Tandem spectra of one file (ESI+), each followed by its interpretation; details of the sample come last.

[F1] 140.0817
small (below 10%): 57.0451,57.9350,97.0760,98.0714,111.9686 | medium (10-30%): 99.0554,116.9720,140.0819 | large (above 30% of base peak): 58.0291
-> Ion formula C6H10N3O+; adduct and structure open. Observed at 0.1 min.
Peaks: 140.0819 = C6H10N3O+ (precursor); 99.0554 = C4H7N2O+ loss of C2H3N; 58.0291 = C2H4NO+ loss of C4H6N2

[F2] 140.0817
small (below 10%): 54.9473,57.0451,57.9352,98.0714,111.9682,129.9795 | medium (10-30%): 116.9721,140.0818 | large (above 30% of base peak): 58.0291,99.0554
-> Ion formula C6H10N3O+; adduct and structure open. Observed at 0.5 min.
Peaks: 140.0818 = C6H10N3O+ (precursor); 99.0554 = C4H7N2O+ loss of C2H3N; 98.0714 = C4H8N3+ loss of C2H2O; 58.0291 = C2H4NO+ loss of C4H6N2; 57.0451 = C2H5N2+ loss of C4H5NO

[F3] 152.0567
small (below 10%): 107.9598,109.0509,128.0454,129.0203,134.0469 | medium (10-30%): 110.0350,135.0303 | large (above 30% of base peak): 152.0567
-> Putatively guanine (C5H5N5O, [M+H]+): Nc1nc2nc[nH]c2c(=O)[nH]1. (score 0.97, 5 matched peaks). Observed at 1.9 min.
Peaks: 152.0567 = C5H6N5O+ (precursor); 135.0303 = C5H3N4O+ loss of NH3; 134.0469 = C5H4N5+ loss of H2O; 110.0350 = C4H4N3O+ loss of CH2N2; 109.0509 = C4H5N4+ loss of HNCO

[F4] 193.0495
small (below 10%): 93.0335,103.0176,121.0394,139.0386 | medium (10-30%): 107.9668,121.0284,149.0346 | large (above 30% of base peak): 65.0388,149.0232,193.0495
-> Ion formula C10H9O4+; adduct and structure open. Likely class: Benzene and substituted derivatives. Observed at 12.3 min.
Peaks: 193.0495 = C10H9O4+ (precursor); 149.0232 = C8H5O3+ loss of C2H4O; 121.0284 = C7H5O2+ loss of C3H4O2; 65.0388 = C5H5+
Possible structures (probability): 3,6-dioxabicyclo[6.2.2]dodeca-1(10),8,11-triene-2,7-dione, O=C1OCCOC(=O)c2ccc1cc2 as [M+H]+: 30%; 4-[(2-hydroxyethoxy)carbonyl]benzoic acid, O=C(O)c1ccc(C(=O)OCCO)cc1 as [M+H-H2O]+: 30%; CC1OC(=O)c2cccc(c2)C(=O)O1 as [M+H]+: 5%; 3,6-dioxabicyclo[6.3.1]dodeca-1(12),8,10-triene-2,7-dione, O=C1OCCOC(=O)c2cccc1c2 as [M+H]+: 4%; none of these: 31%

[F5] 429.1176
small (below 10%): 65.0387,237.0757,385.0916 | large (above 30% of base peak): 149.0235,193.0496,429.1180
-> Ion formula C22H21O9+; adduct and structure open. Observed at 16.7 min.
Peaks: 429.1180 = C22H21O9+ (precursor); 385.0916 = C20H17O8+ loss of C2H4O; 237.0757 = C12H13O5+; 193.0496 = C10H9O4+; 149.0235 = C8H5O3+

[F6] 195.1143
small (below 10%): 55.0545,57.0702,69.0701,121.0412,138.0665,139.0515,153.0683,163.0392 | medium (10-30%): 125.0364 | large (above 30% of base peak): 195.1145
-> Ion C8H20O3P+, likely [M+H]+ of C8H19O3P; structure open. Likely class: Organic phosphonic acids and derivatives. Observed at 16.8 min.
Peaks: 195.1145 = C8H20O3P+ (precursor); 153.0683 = C5H14O3P+ loss of C3H6; 139.0515 = C4H12O3P+ loss of C4H8; 125.0364 = C3H10O3P+ loss of C5H10; 69.0701 = C5H9+; 57.0702 = C4H9+; 55.0545 = C4H7+
Possible structures for C8H19O3P [M+H]+ (probability): Octylphosphonic acid, CCCCCCCCP(=O)(O)O: 27%; 6-methylheptylphosphonic acid, CC(C)CCCCCP(=O)(O)O: 3%; none of these: 70%

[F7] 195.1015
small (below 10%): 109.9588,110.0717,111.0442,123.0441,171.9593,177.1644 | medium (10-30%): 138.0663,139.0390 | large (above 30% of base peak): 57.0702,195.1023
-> Ion C11H15O3+, likely [M+H]+ of C11H14O3; structure open. Observed at 17.3 min.
Peaks: 195.1023 = C11H15O3+ (precursor); 139.0390 = C7H7O3+ loss of C4H8; 111.0442 = C6H7O2+ loss of C5H8O; 57.0702 = C4H9+

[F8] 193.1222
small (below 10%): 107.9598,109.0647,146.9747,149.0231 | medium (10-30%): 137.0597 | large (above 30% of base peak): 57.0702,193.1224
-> Ion C12H17O2+, likely [M+H]+ of C12H16O2; structure open. Likely class: Benzene and substituted derivatives. Observed at 17.7 min.
Peaks: 193.1224 = C12H17O2+ (precursor); 137.0597 = C8H9O2+ loss of C4H8; 109.0647 = C7H9O+ loss of C5H8O; 57.0702 = C4H9+
Possible structures for C12H16O2 [M+H]+ (probability): 3-tert-butyl-4-methoxybenzaldehyde, COc1ccc(C=O)cc1C(C)(C)C: 10%; 5-tert-butyl-2-methoxybenzaldehyde, COc1ccc(C(C)(C)C)cc1C=O: 5%; none of these: 85%

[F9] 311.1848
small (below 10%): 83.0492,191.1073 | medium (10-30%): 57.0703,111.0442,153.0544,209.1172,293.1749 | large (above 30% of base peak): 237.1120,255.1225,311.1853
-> Ion formula C17H27O5+; adduct and structure open. Observed at 17.7 min.
Peaks: 311.1853 = C17H27O5+ (precursor); 293.1749 = C17H25O4+ loss of H2O; 255.1225 = C13H19O5+ loss of C4H8; 237.1120 = C13H17O4+ loss of C4H10O; 209.1172 = C12H17O3+; 191.1073 = C12H15O2+; 153.0544 = C8H9O3+; 111.0442 = C6H7O2+; 83.0492 = C5H7O+; 57.0703 = C4H9+

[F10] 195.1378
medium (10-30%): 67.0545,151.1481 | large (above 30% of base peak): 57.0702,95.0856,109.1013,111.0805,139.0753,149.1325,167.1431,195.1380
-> Ion formula C12H19O2+; adduct and structure open. Observed at 17.9 min.
Peaks: 195.1380 = C12H19O2+ (precursor); 167.1431 = C11H19O+ loss of CO; 151.1481 = C11H19+ loss of CO2; 149.1325 = C11H17+ loss of CH2O2; 139.0753 = C8H11O2+ loss of C4H8; 111.0805 = C7H11O+ loss of C5H8O; 109.1013 = C8H13+ loss of C4H6O2; 95.0856 = C7H11+; 67.0545 = C5H7+; 57.0702 = C4H9+

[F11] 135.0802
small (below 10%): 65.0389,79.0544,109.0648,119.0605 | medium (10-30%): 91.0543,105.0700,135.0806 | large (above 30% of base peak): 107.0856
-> Ion formula C9H11O+; adduct and structure open. Likely class: Benzene and substituted derivatives. Observed at 17.9 min.
Peaks: 135.0806 = C9H11O+ (precursor); 109.0648 = C7H9O+ loss of C2H2; 107.0856 = C8H11+ loss of CO; 105.0700 = C8H9+ loss of CH2O; 91.0543 = C7H7+ loss of C2H4O; 79.0544 = C6H7+ loss of C3H4O

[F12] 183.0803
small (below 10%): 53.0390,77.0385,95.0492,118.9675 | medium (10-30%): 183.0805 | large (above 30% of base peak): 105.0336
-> Ion formula C13H11O+; adduct and structure open. Likely class: Benzene and substituted derivatives. Observed at 18.0 min.
Peaks: 183.0805 = C13H11O+ (precursor); 105.0336 = C7H5O+ loss of C6H6; 95.0492 = C6H7O+ loss of C7H4

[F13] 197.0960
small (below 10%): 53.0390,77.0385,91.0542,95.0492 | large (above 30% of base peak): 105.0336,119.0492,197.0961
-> Ion C14H13O+, likely [M+H]+ of C14H12O; structure open. Likely class: Benzene and substituted derivatives. Observed at 18.4 min.
Peaks: 197.0961 = C14H13O+ (precursor); 119.0492 = C8H7O+ loss of C6H6; 105.0336 = C7H5O+ loss of C7H8; 95.0492 = C6H7O+; 91.0542 = C7H7+
Possible structures for C14H12O [M+H]+ (probability): 4-Methylbenzophenone, Cc1ccc(C(=O)c2ccccc2)cc1: 49%; (3-methylphenyl)-phenylmethanone, Cc1cccc(C(=O)c2ccccc2)c1: 5%; (6-methylidenecyclohexa-2,4-dien-1-ylidene)-phenylmethanol, C=c1ccccc1=C(O)c1ccccc1: 3%; none of these: 43%

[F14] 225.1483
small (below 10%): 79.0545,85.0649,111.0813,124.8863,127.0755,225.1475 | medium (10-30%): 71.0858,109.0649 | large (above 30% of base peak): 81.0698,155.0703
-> Ion formula C13H21O3+; adduct and structure open. Observed at 18.4 min.
Peaks: 225.1475 = C13H21O3+ (precursor); 155.0703 = C8H11O3+ loss of C5H10; 127.0755 = C7H11O2+ loss of C6H10O; 111.0813 = C7H11O+; 109.0649 = C7H9O+; 85.0649 = C5H9O+; 81.0698 = C6H9+; 79.0545 = C6H7+; 71.0858 = C5H11+

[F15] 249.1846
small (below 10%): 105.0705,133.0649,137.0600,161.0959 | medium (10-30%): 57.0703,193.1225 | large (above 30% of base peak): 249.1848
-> Ion formula C16H25O2+; adduct and structure open. Observed at 18.7 min.
Peaks: 249.1848 = C16H25O2+ (precursor); 193.1225 = C12H17O2+ loss of C4H8; 161.0959 = C11H13O+ loss of C5H12O; 137.0600 = C8H9O2+; 133.0649 = C9H9O+; 105.0705 = C8H9+; 57.0703 = C4H9+

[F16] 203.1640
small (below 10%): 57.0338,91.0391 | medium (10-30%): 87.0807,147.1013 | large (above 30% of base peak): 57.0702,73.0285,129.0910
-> Ion C11H23O3+, likely [M+H]+ of C11H22O3; structure open. Observed at 18.7 min.
Peaks: 147.1013 = C7H15O3+ loss of C4H8; 129.0910 = C7H13O2+ loss of C4H10O; 91.0391 = C3H7O3+; 87.0807 = C5H11O+; 73.0285 = C3H5O2+; 57.0702 = C4H9+; 57.0338 = C3H5O+
Possible structures for C11H22O3 [M+H]+ (probability): butyl 3-butoxypropanoate, CCCCOCCC(=O)OCCCC: 7%; 2,3-dibutoxypropanal, CCCCOCC(C=O)OCCCC: 4%; 1,1-dibutoxypropan-2-one, CCCCOC(OCCCC)C(C)=O: 4%; 1,3-dibutoxypropan-2-one, CCCCOCC(=O)COCCCC (in silico): 4%; none of these: 81%

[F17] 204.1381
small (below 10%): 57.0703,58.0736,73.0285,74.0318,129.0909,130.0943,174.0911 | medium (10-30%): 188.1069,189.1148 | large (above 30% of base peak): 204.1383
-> Ion formula C13H18NO+; adduct and structure open. Observed at 18.7 min.
Peaks: 204.1383 = C13H18NO+ (precursor); 189.1148 = C12H15NO+•; 188.1069 = C12H14NO+ loss of CH4; 174.0911 = C11H12NO+ loss of C2H6; 57.0703 = C4H9+

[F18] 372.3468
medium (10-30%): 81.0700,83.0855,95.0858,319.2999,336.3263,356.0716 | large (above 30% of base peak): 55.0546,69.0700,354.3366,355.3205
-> Ion C22H46NO3+, likely [M+H]+ of C22H45NO3; structure open. Likely class: Fatty Acyls. Observed at 18.9 min.
Peaks: 355.3205 = C22H43O3+ loss of NH3; 354.3366 = C22H44NO2+ loss of H2O; 336.3263 = C22H42NO+ loss of 2 H2O; 319.2999 = C22H39O+ loss of 2 H2O + NH3; 95.0858 = C7H11+; 83.0855 = C6H11+; 81.0700 = C6H9+; 69.0700 = C5H9+; 55.0546 = C4H7+

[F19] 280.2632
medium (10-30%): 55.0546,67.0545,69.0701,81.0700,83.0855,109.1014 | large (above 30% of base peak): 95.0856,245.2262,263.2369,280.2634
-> Ion formula C18H34NO+; adduct and structure open. Likely class: Fatty Acyls. Observed at 19.7 min.
Peaks: 280.2634 = C18H34NO+ (precursor); 263.2369 = C18H31O+ loss of NH3; 245.2262 = C18H29+ loss of H2O + NH3; 109.1014 = C8H13+; 95.0856 = C7H11+; 83.0855 = C6H11+; 81.0700 = C6H9+; 69.0701 = C5H9+; 67.0545 = C5H7+; 55.0546 = C4H7+

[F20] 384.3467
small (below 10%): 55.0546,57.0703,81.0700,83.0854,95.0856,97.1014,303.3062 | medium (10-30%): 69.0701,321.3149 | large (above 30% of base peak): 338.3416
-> Ion C23H46NO3+, likely [M+H]+ of C23H45NO3; structure open. Likely class: Fatty Acyls. Observed at 20.9 min.
Peaks: 338.3416 = C22H44NO+ loss of CH2O2; 321.3149 = C22H41O+ loss of CH5NO2; 97.1014 = C7H13+; 83.0854 = C6H11+; 69.0701 = C5H9+; 57.0703 = C4H9+; 55.0546 = C4H7+

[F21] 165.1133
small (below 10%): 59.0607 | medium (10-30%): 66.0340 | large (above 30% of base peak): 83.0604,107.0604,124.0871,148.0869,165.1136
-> Ion formula C8H13N4+; adduct and structure open. Observed at 22.7 min.
Peaks: 165.1136 = C8H13N4+ (precursor); 148.0869 = C8H10N3+ loss of NH3; 124.0871 = C6H10N3+ loss of C2H3N; 107.0604 = C6H7N2+ loss of C2H6N2; 83.0604 = C4H7N2+ loss of C4H6N2; 66.0340 = C4H4N+ loss of C4H9N3; 59.0607 = C2H7N2+

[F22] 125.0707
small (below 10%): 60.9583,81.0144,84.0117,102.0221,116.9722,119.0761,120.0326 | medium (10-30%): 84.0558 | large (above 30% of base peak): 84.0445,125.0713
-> Ion formula C6H9N2O+; adduct and structure open. Observed at 23.2 min.
Peaks: 125.0713 = C6H9N2O+ (precursor); 84.0445 = C4H6NO+ loss of C2H3N

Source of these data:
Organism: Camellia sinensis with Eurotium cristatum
Sample metadata: time: day 0; setting: 27 C fermentation temperature; medium: 26% initial moisture
Project: Chinese Hunan Fuzhuan brick tea project datasets
Accession: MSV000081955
